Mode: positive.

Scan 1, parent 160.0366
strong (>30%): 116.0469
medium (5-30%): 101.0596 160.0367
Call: C7H7NNaO2+; most likely C7H7NO2 as [M+Na]+. No structure assigned. (p = 0.98). tR 19 s.
Structure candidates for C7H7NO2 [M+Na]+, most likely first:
2-Pyridylacetic acid, O=C(O)Cc1ccccn1: 0.19
6-methylpyridine-2-carboxylic acid, Cc1cccc(C(=O)O)n1: 0.03
none of these: 0.78
Peak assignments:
116.0469 = C6H7NNa+
160.0367 = C7H7NNaO2+ (precursor)

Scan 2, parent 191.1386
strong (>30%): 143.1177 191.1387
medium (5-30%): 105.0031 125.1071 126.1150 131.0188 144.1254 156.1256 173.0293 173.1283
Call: Best ion formula, uncertain: C8H19N2O3+. (p = 0.83). tR 22 s.
Structure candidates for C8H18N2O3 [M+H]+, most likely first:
[O-][N+]1(CCO)CCN(CCO)CC1 (in silico): 0.21
none of these: 0.79
Peak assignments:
125.1071 = C7H13N2+
143.1177 = C7H15N2O+
173.1283 = C8H17N2O2+
191.1387 = C8H19N2O3+ (precursor)

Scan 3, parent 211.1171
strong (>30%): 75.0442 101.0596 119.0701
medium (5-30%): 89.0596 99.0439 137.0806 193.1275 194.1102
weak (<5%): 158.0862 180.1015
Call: C8H19O6+; most likely C8H18O6 as [M+H]+. No structure assigned. (p = 0.99). tR 24 s.
Structure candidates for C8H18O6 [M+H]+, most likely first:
3-[2-(2,3-dihydroxypropoxy)ethoxy]propane-1,2-diol, OCC(O)COCCOCC(O)CO: 0.10
OCC(O)COCC(CO)(CO)CO: 0.07
OCC(CO)OCCOC(CO)CO (in silico): 0.05
3-[2-hydroxy-3-(2-hydroxyethoxy)propoxy]propane-1,2-diol, OCCOCC(O)COCC(O)CO: 0.05
none of these: 0.73
Peak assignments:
75.0442 = C3H7O2+
89.0596 = C4H9O2+
99.0439 = C5H7O2+
101.0596 = C5H9O2+
119.0701 = C5H11O3+
137.0806 = C5H13O4+

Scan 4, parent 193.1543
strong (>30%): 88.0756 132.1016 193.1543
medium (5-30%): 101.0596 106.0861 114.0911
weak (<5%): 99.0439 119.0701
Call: C8H21N2O3+; most likely C8H20N2O3 as [M+H]+. No structure assigned. Likely class: Organonitrogen compounds. (p = 1.00). tR 25 s.
Structure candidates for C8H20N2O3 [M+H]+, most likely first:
2-[2-[bis(2-hydroxyethyl)amino]ethylamino]ethanol, OCCNCCN(CCO)CCO: 0.48
none of these: 0.52
Peak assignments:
88.0756 = C4H10NO+
101.0596 = C5H9O2+
106.0861 = C4H12NO2+
114.0911 = C6H12NO+
132.1016 = C6H14NO2+
193.1543 = C8H21N2O3+ (precursor)

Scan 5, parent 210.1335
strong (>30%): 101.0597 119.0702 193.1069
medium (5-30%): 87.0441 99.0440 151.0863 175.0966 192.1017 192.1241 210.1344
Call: The ion is C8H20NO5+. (p = 0.99). tR 28 s.
Peak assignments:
87.0441 = C4H7O2+
99.0440 = C5H7O2+
101.0597 = C5H9O2+
119.0702 = C5H11O3+
175.0966 = C8H15O4+
193.1069 = C8H17O5+
210.1344 = C8H20NO5+ (precursor)

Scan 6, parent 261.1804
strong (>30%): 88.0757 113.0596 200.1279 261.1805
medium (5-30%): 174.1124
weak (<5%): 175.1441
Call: The ion is C12H25N2O4+. (p = 0.98). tR 32 s.
Peak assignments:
88.0757 = C4H10NO+
113.0596 = C6H9O2+
174.1124 = C8H16NO3+
200.1279 = C10H18NO3+
261.1805 = C12H25N2O4+ (precursor)

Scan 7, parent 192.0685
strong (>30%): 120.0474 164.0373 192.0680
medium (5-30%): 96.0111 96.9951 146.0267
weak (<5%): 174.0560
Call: C7H14NO3S+; most likely C7H13NO3S as [M+H]+. No structure assigned. (p = 1.00). tR 35 s.
Peak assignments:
96.0111 = CH6NO2S+
96.9951 = CH5O3S+
120.0474 = C4H10NOS+
146.0267 = C5H8NO2S+
164.0373 = C5H10NO3S+
192.0680 = C7H14NO3S+ (precursor)

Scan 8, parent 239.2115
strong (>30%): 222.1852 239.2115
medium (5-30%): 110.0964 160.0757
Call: The ion is C14H27N2O+. (p = 0.95). tR 36 s.
Peak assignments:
110.0964 = C7H12N+
222.1852 = C14H24NO+
239.2115 = C14H27N2O+ (precursor)

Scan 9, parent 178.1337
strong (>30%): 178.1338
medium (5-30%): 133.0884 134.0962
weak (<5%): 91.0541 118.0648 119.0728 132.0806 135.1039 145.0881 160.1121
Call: C10H16N3+; most likely C10H15N3 as [M+H]+. No structure assigned. (p = 1.00). tR 54 s.
Peak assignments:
118.0648 = C8H8N+
132.0806 = C9H10N+
134.0962 = C9H12N+
178.1338 = C10H16N3+ (precursor)

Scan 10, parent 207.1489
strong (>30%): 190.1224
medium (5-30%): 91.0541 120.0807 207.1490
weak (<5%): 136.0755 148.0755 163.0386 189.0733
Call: C12H19N2O+; most likely C12H18N2O as [M+H]+. No structure assigned. Likely class: Benzene and substituted derivatives. (p = 0.98). tR 63 s.
Structure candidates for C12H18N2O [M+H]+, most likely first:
N-(4-aminobutyl)-2-phenylacetamide, NCCCCNC(=O)Cc1ccccc1 (in silico): 0.23
none of these: 0.77
Peak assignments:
91.0541 = C7H7+
120.0807 = C8H10N+
190.1224 = C12H16NO+
207.1490 = C12H19N2O+ (precursor)

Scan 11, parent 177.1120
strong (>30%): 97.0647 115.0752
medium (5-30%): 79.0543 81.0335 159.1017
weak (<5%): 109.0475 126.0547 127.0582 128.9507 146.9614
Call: C8H17O4+; most likely C8H16O4 as [M+H]+. No structure assigned. (p = 0.97). tR 70 s.
Structure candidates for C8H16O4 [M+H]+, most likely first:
2-hydroxyethyl 6-hydroxyhexanoate, O=C(CCCCCO)OCCO: 0.22
none of these: 0.78
Peak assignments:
79.0543 = C6H7+
81.0335 = C5H5O+
97.0647 = C6H9O+
115.0752 = C6H11O2+
159.1017 = C8H15O3+

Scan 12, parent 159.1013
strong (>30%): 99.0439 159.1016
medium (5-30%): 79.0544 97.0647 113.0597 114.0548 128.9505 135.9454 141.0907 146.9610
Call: C8H15O3+; most likely C8H14O3 as [M+H]+. No structure assigned. Likely class: Organooxygen compounds. (p = 0.92). tR 76 s.
Structure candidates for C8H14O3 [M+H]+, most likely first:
1,4-dioxaspiro[4.5]decan-8-ol, OC1CCC2(CC1)OCCO2: 0.22
1,4-dioxaspiro[4.5]decan-7-ol, OC1CCCC2(C1)OCCO2: 0.10
8-methyl-1,4-dioxaspiro[4.4]nonan-8-ol, CC1(O)CCC2(C1)OCCO2: 0.07
1,4-dioxaspiro[4.5]decan-6-ol, OC1CCCCC12OCCO2: 0.03
none of these: 0.58
Peak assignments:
79.0544 = C6H7+
97.0647 = C6H9O+
99.0439 = C5H7O2+
113.0597 = C6H9O2+
141.0907 = C8H13O2+
159.1016 = C8H15O3+ (precursor)

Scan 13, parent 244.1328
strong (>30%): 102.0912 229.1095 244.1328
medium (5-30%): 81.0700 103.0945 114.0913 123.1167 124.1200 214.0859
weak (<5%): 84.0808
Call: The ion is C15H18NO2+. (p = 0.98). tR 82 s.
Structure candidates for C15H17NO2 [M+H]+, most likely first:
4-methoxy-N-(4-methoxyphenyl)-N-methylaniline, COc1ccc(N(C)c2ccc(OC)cc2)cc1: 0.14
none of these: 0.86
Peak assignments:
81.0700 = C6H9+
84.0808 = C5H10N+
102.0912 = C5H12NO+
114.0913 = C6H12NO+
123.1167 = C9H15+
214.0859 = C13H12NO2+
229.1095 = C14H15NO2+•
244.1328 = C15H18NO2+ (precursor)

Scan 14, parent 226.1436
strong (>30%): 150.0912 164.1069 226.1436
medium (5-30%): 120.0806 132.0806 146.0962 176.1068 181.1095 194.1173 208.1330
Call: C12H20NO3+; most likely C12H19NO3 as [M+H]+. No structure assigned. (p = 1.00). tR 87 s.
Peak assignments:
120.0806 = C8H10N+
132.0806 = C9H10N+
146.0962 = C10H12N+
150.0912 = C9H12NO+
164.1069 = C10H14NO+
176.1068 = C11H14NO+
181.1095 = C10H15NO2+•
194.1173 = C11H16NO2+
208.1330 = C12H18NO2+
226.1436 = C12H20NO3+ (precursor)

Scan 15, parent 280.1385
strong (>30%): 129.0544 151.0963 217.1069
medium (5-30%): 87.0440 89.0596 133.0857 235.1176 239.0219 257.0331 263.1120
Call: Best ion formula, uncertain: C11H22NO7+. (p = 0.88). tR 90 s.
Peak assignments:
87.0440 = C4H7O2+
89.0596 = C4H9O2+
129.0544 = C6H9O3+
133.0857 = C6H13O3+
151.0963 = C6H15O4+
217.1069 = C10H17O5+
235.1176 = C10H19O6+
263.1120 = C11H19O7+

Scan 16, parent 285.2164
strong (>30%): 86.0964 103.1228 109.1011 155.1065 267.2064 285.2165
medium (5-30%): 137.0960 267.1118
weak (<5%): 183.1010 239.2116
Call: C15H29N2O3+; most likely C15H28N2O3 as [M+H]+. No structure assigned. Likely class: Carboxylic acids and derivatives. (p = 0.86). tR 96 s.
Peak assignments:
86.0964 = C5H12N+
103.1228 = C5H15N2+
109.1011 = C8H13+
137.0960 = C9H13O+
155.1065 = C9H15O2+
267.2064 = C15H27N2O2+
285.2165 = C15H29N2O3+ (precursor)

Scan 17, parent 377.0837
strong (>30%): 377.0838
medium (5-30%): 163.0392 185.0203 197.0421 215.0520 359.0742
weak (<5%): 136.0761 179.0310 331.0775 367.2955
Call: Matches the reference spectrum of Chlorogenic Acid. Formula C16H18O9, ion [M+Na]+, structure c1c(C=CC(=O)OC2CC(O)(C(=O)O)CC(O)C2O)ccc(O)c1O. Belongs to Organooxygen compounds. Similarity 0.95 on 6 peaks. tR 98 s.
Peak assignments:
163.0392 = C9H7O3+ caffeoyl acylium
179.0310 = C7H8NaO4+
185.0203 = C9H6NaO3+
197.0421 = C7H10NaO5+
215.0520 = C7H12NaO6+
359.0742 = C16H16NaO8+
377.0838 = C16H18NaO9+ (precursor)

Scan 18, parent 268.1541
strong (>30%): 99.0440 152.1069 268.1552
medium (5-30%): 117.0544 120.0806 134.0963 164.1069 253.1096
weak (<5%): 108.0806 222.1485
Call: The ion is C14H22NO4+. (p = 0.94). tR 100 s.
Peak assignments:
99.0440 = C5H7O2+
108.0806 = C7H10N+
117.0544 = C5H9O3+
120.0806 = C8H10N+
134.0963 = C9H12N+
152.1069 = C9H14NO+
164.1069 = C10H14NO+
222.1485 = C13H20NO2+
268.1552 = C14H22NO4+ (precursor)

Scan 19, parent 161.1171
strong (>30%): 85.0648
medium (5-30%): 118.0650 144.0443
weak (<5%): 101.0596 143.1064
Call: C8H17O3+; most likely C8H16O3 as [M+H]+. No structure assigned. (p = 0.91). tR 101 s.
Structure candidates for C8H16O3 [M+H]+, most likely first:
3-[(4S)-2,2-dimethyl-1,3-dioxolan-4-yl]propan-1-ol, CC1(C)OCC(CCCO)O1: 0.10
2,2,6-trimethyl-1,3-dioxepan-5-ol, CC1COC(C)(C)OCC1O: 0.06
2-[(4R)-2,2-dimethyl-1,3-dioxolan-4-yl]propan-2-ol, CC1(C)OCC(C(C)(C)O)O1: 0.05
2-(2,2,4-trimethyl-1,3-dioxolan-4-yl)ethanol, CC1(CCO)COC(C)(C)O1: 0.05
none of these: 0.74
Peak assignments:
85.0648 = C5H9O+

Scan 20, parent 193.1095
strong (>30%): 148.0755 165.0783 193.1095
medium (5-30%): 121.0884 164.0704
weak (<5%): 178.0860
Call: Unknown. tR 103 s.

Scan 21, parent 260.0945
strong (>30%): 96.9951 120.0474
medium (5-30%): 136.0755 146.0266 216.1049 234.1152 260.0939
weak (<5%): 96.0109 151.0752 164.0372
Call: C11H18NO4S+; most likely C11H17NO4S as [M+H]+. No structure assigned. (p = 0.81). tR 104 s.
Peak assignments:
96.9951 = CH5O3S+
120.0474 = C4H10NOS+
136.0755 = C8H10NO+
146.0266 = C5H8NO2S+
164.0372 = C5H10NO3S+
216.1049 = C10H18NO2S+
260.0939 = C11H18NO4S+ (precursor)

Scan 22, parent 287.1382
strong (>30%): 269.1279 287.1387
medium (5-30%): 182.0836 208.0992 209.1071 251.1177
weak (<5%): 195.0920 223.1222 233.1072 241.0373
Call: C16H19N2O3+; most likely C16H18N2O3 as [M+H]+. No structure assigned. Likely class: Harmala alkaloids. (p = 0.97). tR 113 s.
Structure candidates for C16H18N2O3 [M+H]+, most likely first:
OCC(O)C(O)CCc1nccc2c1[nH]c1ccccc12 (in silico): 0.11
none of these: 0.89
Peak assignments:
195.0920 = C13H11N2+
209.1071 = C14H13N2+
251.1177 = C16H15N2O+
269.1279 = C16H17N2O2+
287.1387 = C16H19N2O3+ (precursor)

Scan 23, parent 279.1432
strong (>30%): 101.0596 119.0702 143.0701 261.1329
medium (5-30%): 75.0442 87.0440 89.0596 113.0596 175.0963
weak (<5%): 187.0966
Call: C12H23O7+; most likely C12H22O7 as [M+H]+. No structure assigned. (p = 0.87). tR 117 s.
Peak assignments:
75.0442 = C3H7O2+
87.0440 = C4H7O2+
89.0596 = C4H9O2+
101.0596 = C5H9O2+
113.0596 = C6H9O2+
119.0702 = C5H11O3+
143.0701 = C7H11O3+
175.0963 = C8H15O4+
261.1329 = C12H21O6+

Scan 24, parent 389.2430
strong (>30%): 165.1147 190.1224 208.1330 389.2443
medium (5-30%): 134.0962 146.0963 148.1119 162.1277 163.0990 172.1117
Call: C22H33N2O4+; most likely C22H32N2O4 as [M+H]+. No structure assigned. (p = 0.95). tR 124 s.
Peak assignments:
134.0962 = C9H12N+
146.0963 = C10H12N+
148.1119 = C10H14N+
162.1277 = C11H16N+
165.1147 = C10H15NO+•
172.1117 = C12H14N+
190.1224 = C12H16NO+
208.1330 = C12H18NO2+
389.2443 = C22H33N2O4+ (precursor)

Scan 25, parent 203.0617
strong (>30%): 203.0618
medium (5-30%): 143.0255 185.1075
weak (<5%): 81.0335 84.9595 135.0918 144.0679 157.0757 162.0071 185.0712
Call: No annotation. tR 126 s.

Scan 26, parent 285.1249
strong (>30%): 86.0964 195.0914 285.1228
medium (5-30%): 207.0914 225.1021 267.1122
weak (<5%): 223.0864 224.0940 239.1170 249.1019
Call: Unknown. tR 126 s.

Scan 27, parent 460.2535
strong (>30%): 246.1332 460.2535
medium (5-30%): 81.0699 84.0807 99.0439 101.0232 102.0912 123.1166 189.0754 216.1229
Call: Best ion formula, uncertain: C22H38NO9+. (p = 0.87). tR 128 s.
Peak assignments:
81.0699 = C6H9+
84.0807 = C5H10N+
99.0439 = C5H7O2+
101.0232 = C4H5O3+
102.0912 = C5H12NO+
123.1166 = C9H15+
189.0754 = C8H13O5+
216.1229 = C10H18NO4+
246.1332 = C11H20NO5+
460.2535 = C22H38NO9+ (precursor)

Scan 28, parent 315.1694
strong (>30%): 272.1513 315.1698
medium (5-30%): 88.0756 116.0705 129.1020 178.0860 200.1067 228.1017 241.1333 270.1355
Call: The ion is C18H23N2O3+. (p = 0.98). tR 129 s.
Peak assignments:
88.0756 = C4H10NO+
116.0705 = C5H10NO2+
129.1020 = C6H13N2O+
178.0860 = C10H12NO2+
200.1067 = C13H14NO+
228.1017 = C14H14NO2+
241.1333 = C15H17N2O+
270.1355 = C16H18N2O2+•
272.1513 = C16H20N2O2+•
315.1698 = C18H23N2O3+ (precursor)

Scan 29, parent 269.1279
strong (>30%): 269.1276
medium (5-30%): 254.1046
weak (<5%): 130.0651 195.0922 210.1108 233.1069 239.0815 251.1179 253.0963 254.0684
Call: C16H17N2O2+; most likely C16H16N2O2 as [M+H]+. No structure assigned. (p = 0.92). tR 130 s.
Structure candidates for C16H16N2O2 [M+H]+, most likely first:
C=C1C=C(C)c2cc3c(C)cc(O)nc3c(O)c2N1C: 0.20
1,1,4,4-tetramethylphenazine-2,3-dione, CC1(C)C(=O)C(=O)C(C)(C)c2nc3ccccc3nc21: 0.03
CCC(=O)c1cc2c(cc1OC)[nH]c1c(C)nccc12: 0.03
none of these: 0.74
Peak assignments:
130.0651 = C9H8N+
239.0815 = C14H11N2O2+
251.1179 = C16H15N2O+
253.0963 = C15H13N2O2+
254.1046 = C15H14N2O2+•
269.1276 = C16H17N2O2+ (precursor)

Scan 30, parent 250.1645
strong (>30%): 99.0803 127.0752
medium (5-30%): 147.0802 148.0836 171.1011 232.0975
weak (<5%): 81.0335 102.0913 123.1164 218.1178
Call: C11H24NO5+; most likely C11H20O5 as [M+NH4]+. No structure assigned. (p = 0.95). tR 130 s.
Structure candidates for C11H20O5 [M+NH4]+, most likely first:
2-(2-hydroxyethoxy)ethyl 6-oxoheptanoate, CC(=O)CCCCC(=O)OCCOCCO: 0.35
none of these: 0.65
Peak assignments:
99.0803 = C6H11O+
127.0752 = C7H11O2+
147.0802 = C10H11O+
171.1011 = C9H15O3+

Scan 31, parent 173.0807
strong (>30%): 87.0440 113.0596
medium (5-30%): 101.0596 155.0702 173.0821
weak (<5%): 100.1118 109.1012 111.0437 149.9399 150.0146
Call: The ion is C8H13O4+. (p = 0.99). tR 131 s.
Peak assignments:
87.0440 = C4H7O2+
101.0596 = C5H9O2+
113.0596 = C6H9O2+
155.0702 = C8H11O3+
173.0821 = C8H13O4+ (precursor)

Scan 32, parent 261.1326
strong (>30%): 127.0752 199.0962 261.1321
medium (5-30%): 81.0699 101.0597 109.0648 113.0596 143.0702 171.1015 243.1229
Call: The ion is C12H21O6+. (p = 0.99). tR 138 s.
Peak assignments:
81.0699 = C6H9+
101.0597 = C5H9O2+
109.0648 = C7H9O+
113.0596 = C6H9O2+
127.0752 = C7H11O2+
143.0702 = C7H11O3+
171.1015 = C9H15O3+
199.0962 = C10H15O4+
243.1229 = C12H19O5+
261.1321 = C12H21O6+ (precursor)

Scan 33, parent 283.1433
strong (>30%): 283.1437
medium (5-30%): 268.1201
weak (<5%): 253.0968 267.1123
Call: C17H19N2O2+; most likely C17H18N2O2 as [M+H]+. No structure assigned. (p = 0.95). tR 139 s.
Peak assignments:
253.0968 = C15H13N2O2+
268.1201 = C16H16N2O2+•
283.1437 = C17H19N2O2+ (precursor)

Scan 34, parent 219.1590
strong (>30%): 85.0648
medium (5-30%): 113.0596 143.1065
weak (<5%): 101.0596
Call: C11H23O4+; most likely C11H22O4 as [M+H]+. No structure assigned. (p = 0.90). tR 140 s.
Peak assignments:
85.0648 = C5H9O+
101.0596 = C5H9O2+
113.0596 = C6H9O2+
143.1065 = C8H15O2+

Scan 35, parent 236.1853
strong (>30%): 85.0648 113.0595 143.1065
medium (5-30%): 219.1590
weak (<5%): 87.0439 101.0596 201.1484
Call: The ion is C11H26NO4+. (p = 0.98). tR 140 s.
Peak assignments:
85.0648 = C5H9O+
101.0596 = C5H9O2+
113.0595 = C6H9O2+
143.1065 = C8H15O2+
219.1590 = C11H23O4+

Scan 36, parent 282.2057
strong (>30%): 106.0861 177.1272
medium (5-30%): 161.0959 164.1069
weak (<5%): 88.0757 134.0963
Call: C16H28NO3+; most likely C16H27NO3 as [M+H]+. No structure assigned. Likely class: Benzene and substituted derivatives. (p = 0.98). tR 143 s.
Structure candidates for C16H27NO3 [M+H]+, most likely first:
CCC(C)(C)c1ccc(O)c(CN(CCO)CCO)c1: 0.30
Cc1cc(CN(CCO)CCO)c(O)c(C(C)(C)C)c1: 0.14
Cc1cc(CN(CCO)CCO)cc(C(C)(C)C)c1O: 0.11
Cc1cc(C(C)(C)C)cc(CN(CCO)CCO)c1O: 0.06
none of these: 0.39
Peak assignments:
106.0861 = C4H12NO2+
164.1069 = C10H14NO+
177.1272 = C12H17O+

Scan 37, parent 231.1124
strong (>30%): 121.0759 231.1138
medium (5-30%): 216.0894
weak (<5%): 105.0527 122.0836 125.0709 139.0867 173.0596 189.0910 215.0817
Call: C13H15N2O2+; most likely C13H14N2O2 as [M+H]+. No structure assigned. (p = 0.71). tR 153 s.
Peak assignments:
121.0759 = C7H9N2+
125.0709 = C6H9N2O+
139.0867 = C7H11N2O+
173.0596 = C11H9O2+
189.0910 = C12H13O2+
215.0817 = C12H11N2O2+
216.0894 = C12H12N2O2+•
231.1138 = C13H15N2O2+ (precursor)

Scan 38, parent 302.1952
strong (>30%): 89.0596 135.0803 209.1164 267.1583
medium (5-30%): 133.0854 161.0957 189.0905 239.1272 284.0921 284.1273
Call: C15H28NO5+; most likely C15H24O5 as [M+NH4]+. No structure assigned. (p = 0.94). tR 154 s.
Peak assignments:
89.0596 = C4H9O2+
133.0854 = C6H13O3+
135.0803 = C9H11O+
161.0957 = C11H13O+
189.0905 = C12H13O2+
209.1164 = C12H17O3+
239.1272 = C13H19O4+
267.1583 = C15H23O4+

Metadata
Species: Homo sapiens
Mass spectrometer: Q Exactive
Study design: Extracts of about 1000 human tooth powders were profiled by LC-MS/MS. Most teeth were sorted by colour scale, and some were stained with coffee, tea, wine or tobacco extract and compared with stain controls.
Material: tooth powder
Extract: methanol-water (1:1)
Method: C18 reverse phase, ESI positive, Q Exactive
Clinical group: no disease reported
Dataset: phase2 1000 teeth
